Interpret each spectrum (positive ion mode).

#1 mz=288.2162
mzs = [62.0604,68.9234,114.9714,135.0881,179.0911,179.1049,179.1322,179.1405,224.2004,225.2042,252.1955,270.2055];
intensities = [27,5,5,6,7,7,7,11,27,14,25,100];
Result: Ion formula C15H30NO4+; adduct and structure open. Confidence 1.00. Elutes at 636 s.
Peak assignments: 270.2055 C15H28NO3+ (H2O lost) | 252.1955 C15H26NO2+ (2 H2O lost) | 224.2004 C14H26NO+ (CH2O2 + H2O lost) | 62.0604 C2H8NO+

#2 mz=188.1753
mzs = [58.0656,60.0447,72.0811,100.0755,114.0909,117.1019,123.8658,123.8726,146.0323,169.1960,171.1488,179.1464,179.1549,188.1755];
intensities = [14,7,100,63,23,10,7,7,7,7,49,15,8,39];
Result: [M+H]+ of C9H21N3O. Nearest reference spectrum N1-Acetylspermidine, CC(=O)NCCCNCCCCN; the fit is partial, so an isomer is as likely. Belongs to Carboximidic acids and derivatives. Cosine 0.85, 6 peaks. Elutes at 642 s.
Peak assignments: 188.1755 precursor | 171.1488 C9H19N2O+ (NH3 lost) | 117.1019 C5H13N2O+ (C4H9N lost) | 114.0909 C6H12NO+ (C3H10N2 lost) | 100.0755 C5H10NO+ (C4H12N2 lost) | 72.0811 C4H10N+ (C5H12N2O lost) | 58.0656 C3H8N+ (C6H14N2O lost)

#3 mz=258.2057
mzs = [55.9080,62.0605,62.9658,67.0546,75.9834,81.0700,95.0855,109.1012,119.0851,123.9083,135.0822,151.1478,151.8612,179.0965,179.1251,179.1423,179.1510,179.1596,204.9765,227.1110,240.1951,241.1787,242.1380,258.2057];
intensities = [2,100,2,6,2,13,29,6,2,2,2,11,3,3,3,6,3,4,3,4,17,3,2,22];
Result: C14H28NO3+; most likely C14H27NO3 as [M+H]+. No structure assigned. Confidence 0.94. Elutes at 647 s.
Structure candidates for C14H27NO3 [M+H]+, most likely first: CCC(=O)CCCCCCCCC(=O)NCCO (in silico) 0.15 | CC(=O)CCCCCCCCCC(=O)NCCO (in silico) 0.04 | not listed 0.81
Peak assignments: 258.2057 precursor | 240.1951 C14H26NO2+ (H2O lost) | 179.1423 C12H19O+ (C2H9NO2 lost) | 151.1478 C11H19+ (C3H9NO3 lost) | 109.1012 C8H13+ (C6H15NO3 lost) | 95.0855 C7H11+ (C7H17NO3 lost) | 81.0700 C6H9+ (C8H19NO3 lost) | 67.0546 C5H7+ (C9H21NO3 lost) | 62.0605 C2H8NO+ (C12H20O2 lost)

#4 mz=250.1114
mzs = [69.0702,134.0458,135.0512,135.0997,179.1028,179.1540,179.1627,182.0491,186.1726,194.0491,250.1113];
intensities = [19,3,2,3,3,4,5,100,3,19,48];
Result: Ion formula C11H16N5S+; adduct and structure open. Confidence 1.00. Elutes at 650 s.
Peak assignments: 250.1113 precursor | 194.0491 C7H8N5S+ (C4H8 lost) | 182.0491 C6H8N5S+ (C5H8 lost) | 69.0702 C5H9+ (C6H7N5S lost)

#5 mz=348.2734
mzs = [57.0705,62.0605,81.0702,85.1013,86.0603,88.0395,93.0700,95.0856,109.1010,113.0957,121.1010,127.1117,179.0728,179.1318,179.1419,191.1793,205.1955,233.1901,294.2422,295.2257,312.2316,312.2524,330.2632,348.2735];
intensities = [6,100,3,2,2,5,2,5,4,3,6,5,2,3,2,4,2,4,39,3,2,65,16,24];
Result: C18H38NO5+; most likely C18H37NO5 as [M+H]+. No structure assigned. Confidence 0.99. Elutes at 631 s.
Peak assignments: 348.2735 precursor | 330.2632 C18H36NO4+ (H2O lost) | 312.2524 C18H34NO3+ (2 H2O lost) | 294.2422 C18H32NO2+ (3 H2O lost) | 233.1901 C16H25O+ (C2H13NO4 lost) | 191.1793 C14H23+ (C4H15NO5 lost) | 127.1117 C8H15O+ | 121.1010 C9H13+ | 95.0856 C7H11+ | 88.0395 C3H6NO2+ | 62.0605 C2H8NO+ | 57.0705 C4H9+

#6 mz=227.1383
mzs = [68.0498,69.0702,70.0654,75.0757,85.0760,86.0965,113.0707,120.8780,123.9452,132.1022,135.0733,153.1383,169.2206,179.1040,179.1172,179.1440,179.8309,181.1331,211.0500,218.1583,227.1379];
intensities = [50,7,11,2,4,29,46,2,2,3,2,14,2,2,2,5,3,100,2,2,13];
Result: C11H19N2O3+; most likely C11H18N2O3 as [M+H]+. No structure assigned. Likely class: Carboxylic acids and derivatives. Confidence 0.96. Elutes at 628 s.
Peak assignments: 227.1379 precursor | 181.1331 C10H17N2O+ (CH2O2 lost) | 153.1383 C9H17N2+ (C2H2O3 lost) | 113.0707 C5H9N2O+ (C6H10O2 lost) | 86.0965 C5H12N+ (C6H7NO3 lost) | 70.0654 C4H8N+ (C7H11NO3 lost) | 69.0702 C5H9+ (C6H10N2O3 lost) | 68.0498 C4H6N+ (C7H13NO3 lost)

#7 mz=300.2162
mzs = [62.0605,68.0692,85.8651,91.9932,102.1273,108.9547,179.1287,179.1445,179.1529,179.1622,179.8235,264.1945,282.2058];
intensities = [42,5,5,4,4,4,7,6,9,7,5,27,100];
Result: Ion formula C16H30NO4+; adduct and structure open. Confidence 0.99. Elutes at 650 s.
Peak assignments: 282.2058 C16H28NO3+ (H2O lost) | 264.1945 C16H26NO2+ (2 H2O lost) | 102.1273 C6H16N+ (C10H14O4 lost) | 62.0605 C2H8NO+

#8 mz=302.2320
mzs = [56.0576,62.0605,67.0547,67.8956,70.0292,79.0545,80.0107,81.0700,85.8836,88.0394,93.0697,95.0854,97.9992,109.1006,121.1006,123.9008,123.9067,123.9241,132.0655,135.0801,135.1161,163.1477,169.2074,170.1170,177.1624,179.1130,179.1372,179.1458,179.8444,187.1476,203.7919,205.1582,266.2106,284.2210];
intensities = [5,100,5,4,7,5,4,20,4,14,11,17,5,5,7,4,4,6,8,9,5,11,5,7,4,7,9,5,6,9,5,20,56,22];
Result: C16H32NO4+; most likely C16H31NO4 as [M+H]+. No structure assigned. Confidence 0.93. Elutes at 638 s.
Peak assignments: 284.2210 C16H30NO3+ (H2O lost) | 266.2106 C16H28NO2+ (2 H2O lost) | 205.1582 C14H21O+ (C2H11NO3 lost) | 187.1476 C14H19+ (C2H13NO4 lost) | 170.1170 C9H16NO2+ (C7H16O2 lost) | 163.1477 C12H19+ (C4H13NO4 lost) | 135.1161 C10H15+ (C6H17NO4 lost) | 135.0801 C9H11O+ (C7H21NO3 lost) | 132.0655 C5H10NO3+ (C11H22O lost) | 121.1006 C9H13+ (C7H19NO4 lost) | 109.1006 C8H13+ (C8H19NO4 lost) | 95.0854 C7H11+ | 93.0697 C7H9+ | 88.0394 C3H6NO2+ | 81.0700 C6H9+ | 79.0545 C6H7+ | 70.0292 C3H4NO+ | 67.0547 C5H7+ | 62.0605 C2H8NO+

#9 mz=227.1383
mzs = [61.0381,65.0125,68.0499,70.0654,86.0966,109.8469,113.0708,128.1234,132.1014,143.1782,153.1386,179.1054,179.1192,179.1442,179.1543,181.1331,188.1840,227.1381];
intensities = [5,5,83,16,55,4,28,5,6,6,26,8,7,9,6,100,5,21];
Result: C11H19N2O3+; most likely C11H18N2O3 as [M+H]+. No structure assigned. Likely class: Carboxylic acids and derivatives. Confidence 0.95. Elutes at 631 s.
Peak assignments: 227.1381 precursor | 181.1331 C10H17N2O+ (CH2O2 lost) | 153.1386 C9H17N2+ (C2H2O3 lost) | 132.1014 C6H14NO2+ (C5H5NO lost) | 113.0708 C5H9N2O+ (C6H10O2 lost) | 86.0966 C5H12N+ (C6H7NO3 lost) | 70.0654 C4H8N+ (C7H11NO3 lost) | 68.0499 C4H6N+ (C7H13NO3 lost) | 65.0125 C3HN2+ (C8H18O3 lost)

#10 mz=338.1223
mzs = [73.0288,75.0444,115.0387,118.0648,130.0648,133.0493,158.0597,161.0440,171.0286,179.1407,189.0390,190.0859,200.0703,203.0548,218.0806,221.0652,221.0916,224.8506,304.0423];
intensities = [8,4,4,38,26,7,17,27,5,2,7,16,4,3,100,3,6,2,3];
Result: C16H20NO7+; most likely C16H19NO7 as [M+H]+. No structure assigned. Confidence 0.96. Elutes at 629 s.
Peak assignments: 218.0806 C12H12NO3+ (C4H8O4 lost) | 190.0859 C11H12NO2+ (C5H8O5 lost) | 189.0390 C7H9O6+ (C9H11NO lost) | 171.0286 C7H7O5+ (C9H13NO2 lost) | 161.0440 C6H9O5+ (C10H11NO2 lost) | 158.0597 C10H8NO+ (C6H12O6 lost) | 133.0493 C5H9O4+ | 130.0648 C9H8N+ | 118.0648 C8H8N+ | 75.0444 C3H7O2+ | 73.0288 C3H5O2+

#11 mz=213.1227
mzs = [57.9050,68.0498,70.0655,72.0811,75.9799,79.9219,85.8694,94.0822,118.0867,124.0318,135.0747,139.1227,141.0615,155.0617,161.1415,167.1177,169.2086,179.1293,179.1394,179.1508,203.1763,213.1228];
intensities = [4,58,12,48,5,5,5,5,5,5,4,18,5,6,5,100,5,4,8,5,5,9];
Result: C10H17N2O3+; most likely C10H16N2O3 as [M+H]+. No structure assigned. Likely class: Carboxylic acids and derivatives. Confidence 0.96. Elutes at 623 s.
Structure candidates for C10H16N2O3 [M+H]+, most likely first: CC(C)C(NC(=O)C1CCC=N1)C(=O)O (in silico) 0.14 | not listed 0.86
Peak assignments: 213.1228 precursor | 167.1177 C9H15N2O+ (CH2O2 lost) | 139.1227 C8H15N2+ (C2H2O3 lost) | 118.0867 C5H12NO2+ (C5H5NO lost) | 72.0811 C4H10N+ (C6H7NO3 lost) | 70.0655 C4H8N+ (C6H9NO3 lost) | 68.0498 C4H6N+ (C6H11NO3 lost)

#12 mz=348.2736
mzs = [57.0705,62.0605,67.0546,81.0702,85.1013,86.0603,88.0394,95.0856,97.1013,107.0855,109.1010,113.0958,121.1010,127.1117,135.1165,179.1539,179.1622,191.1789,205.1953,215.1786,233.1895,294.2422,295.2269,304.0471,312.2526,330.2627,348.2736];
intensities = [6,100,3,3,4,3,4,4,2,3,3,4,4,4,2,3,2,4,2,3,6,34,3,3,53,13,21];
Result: C18H38NO5+; most likely C18H37NO5 as [M+H]+. No structure assigned. Confidence 0.99. Elutes at 626 s.
Peak assignments: 348.2736 precursor | 330.2627 C18H36NO4+ (H2O lost) | 312.2526 C18H34NO3+ (2 H2O lost) | 294.2422 C18H32NO2+ (3 H2O lost) | 233.1895 C16H25O+ (C2H13NO4 lost) | 191.1789 C14H23+ (C4H15NO5 lost) | 121.1010 C9H13+ | 95.0856 C7H11+ | 62.0605 C2H8NO+ | 57.0705 C4H9+

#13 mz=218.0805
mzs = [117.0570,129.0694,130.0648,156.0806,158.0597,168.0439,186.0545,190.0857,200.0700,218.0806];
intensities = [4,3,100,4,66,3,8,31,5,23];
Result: Ion formula C12H12NO3+; adduct and structure open. Likely class: Indoles and derivatives. Confidence 1.00. Elutes at 628 s.
Peak assignments: 218.0806 precursor | 200.0700 C12H10NO2+ (H2O lost) | 190.0857 C11H12NO2+ (CO lost) | 186.0545 C11H8NO2+ (CH4O lost) | 158.0597 C10H8NO+ (C2H4O2 lost) | 130.0648 C9H8N+ (C3H4O3 lost)

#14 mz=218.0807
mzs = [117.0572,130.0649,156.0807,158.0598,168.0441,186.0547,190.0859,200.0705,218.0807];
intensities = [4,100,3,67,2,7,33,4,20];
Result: Ion formula C12H12NO3+; adduct and structure open. Likely class: Indoles and derivatives. Confidence 1.00. Elutes at 626 s.
Peak assignments: 218.0807 precursor | 190.0859 C11H12NO2+ (CO lost) | 186.0547 C11H8NO2+ (CH4O lost) | 158.0598 C10H8NO+ (C2H4O2 lost) | 130.0649 C9H8N+ (C3H4O3 lost)

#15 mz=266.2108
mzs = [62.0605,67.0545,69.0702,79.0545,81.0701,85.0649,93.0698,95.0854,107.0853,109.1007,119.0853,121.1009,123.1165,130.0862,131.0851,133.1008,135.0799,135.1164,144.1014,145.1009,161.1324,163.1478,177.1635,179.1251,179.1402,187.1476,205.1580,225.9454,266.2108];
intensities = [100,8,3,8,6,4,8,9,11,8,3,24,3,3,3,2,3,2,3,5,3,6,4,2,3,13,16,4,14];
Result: Level 3: NAE 14:3 | C16H27NO2 | [M+H]+. Elutes at 632 s.
Peak assignments: 266.2108 precursor | 205.1580 C14H21O+ (C2H7NO lost) | 187.1476 C14H19+ (C2H9NO2 lost) | 163.1478 C12H19+ (C4H9NO2 lost) | 145.1009 C11H13+ (C5H15NO2 lost) | 121.1009 C9H13+ (C7H15NO2 lost) | 109.1007 C8H13+ (C8H15NO2 lost) | 107.0853 C8H11+ (C8H17NO2 lost) | 95.0854 C7H11+ (C9H17NO2 lost) | 93.0698 C7H9+ (C9H19NO2 lost) | 81.0701 C6H9+ (C10H19NO2 lost) | 79.0545 C6H7+ (C10H21NO2 lost) | 67.0545 C5H7+ (C11H21NO2 lost) | 62.0605 C2H8NO+

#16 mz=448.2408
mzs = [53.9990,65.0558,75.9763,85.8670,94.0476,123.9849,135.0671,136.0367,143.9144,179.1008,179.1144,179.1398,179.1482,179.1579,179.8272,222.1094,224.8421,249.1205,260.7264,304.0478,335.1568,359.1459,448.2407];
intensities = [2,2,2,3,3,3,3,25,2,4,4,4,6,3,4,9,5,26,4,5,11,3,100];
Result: Not annotated. Elutes at 626 s.

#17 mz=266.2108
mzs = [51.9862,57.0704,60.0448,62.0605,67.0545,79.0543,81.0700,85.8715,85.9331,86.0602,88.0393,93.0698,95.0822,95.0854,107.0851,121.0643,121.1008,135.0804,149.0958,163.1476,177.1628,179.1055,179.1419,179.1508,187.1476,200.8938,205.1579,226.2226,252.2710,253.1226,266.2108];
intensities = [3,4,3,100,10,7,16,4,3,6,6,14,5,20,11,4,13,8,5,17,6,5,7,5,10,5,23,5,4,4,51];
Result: Level 3: NAE 14:3 | C16H27NO2 | [M+H]+. Elutes at 639 s.
Peak assignments: 266.2108 precursor | 205.1579 C14H21O+ (C2H7NO lost) | 187.1476 C14H19+ (C2H9NO2 lost) | 179.1419 C12H19O+ (C4H9NO lost) | 179.1055 C11H15O2+ (C5H13N lost) | 177.1628 C13H21+ (C3H7NO2 lost) | 163.1476 C12H19+ (C4H9NO2 lost) | 149.0958 C10H13O+ (C6H15NO lost) | 135.0804 C9H11O+ (C7H17NO lost) | 121.1008 C9H13+ (C7H15NO2 lost) | 107.0851 C8H11+ (C8H17NO2 lost) | 95.0854 C7H11+ (C9H17NO2 lost) | 93.0698 C7H9+ (C9H19NO2 lost) | 88.0393 C3H6NO2+ (C13H22 lost) | 86.0602 C4H8NO+ (C12H20O lost) | 81.0700 C6H9+ (C10H19NO2 lost) | 79.0543 C6H7+ (C10H21NO2 lost) | 67.0545 C5H7+ (C11H21NO2 lost) | 62.0605 C2H8NO+ | 57.0704 C4H9+

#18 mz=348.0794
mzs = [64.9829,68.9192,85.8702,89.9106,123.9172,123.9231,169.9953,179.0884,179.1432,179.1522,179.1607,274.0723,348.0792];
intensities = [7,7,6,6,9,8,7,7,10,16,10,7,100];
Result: Not annotated. Elutes at 648 s.

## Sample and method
Study design: Untargeted comparative metabolomics of C. elegans wild type and hacl-1 alpha-oxidation mutants, including citronellic acid supplementation and cyclopropane-lipid-deficient bacterial diet. These runs are pooled samples used for MS/MS acquisition.
Sample: method: positive ionization, MS/MS, C18 HPLC-HRMS; run type: pooled QC
Project: Comparative metabolomics with Metaboseek reveals functions of peroxisomal alpha-oxidation in C. elegans
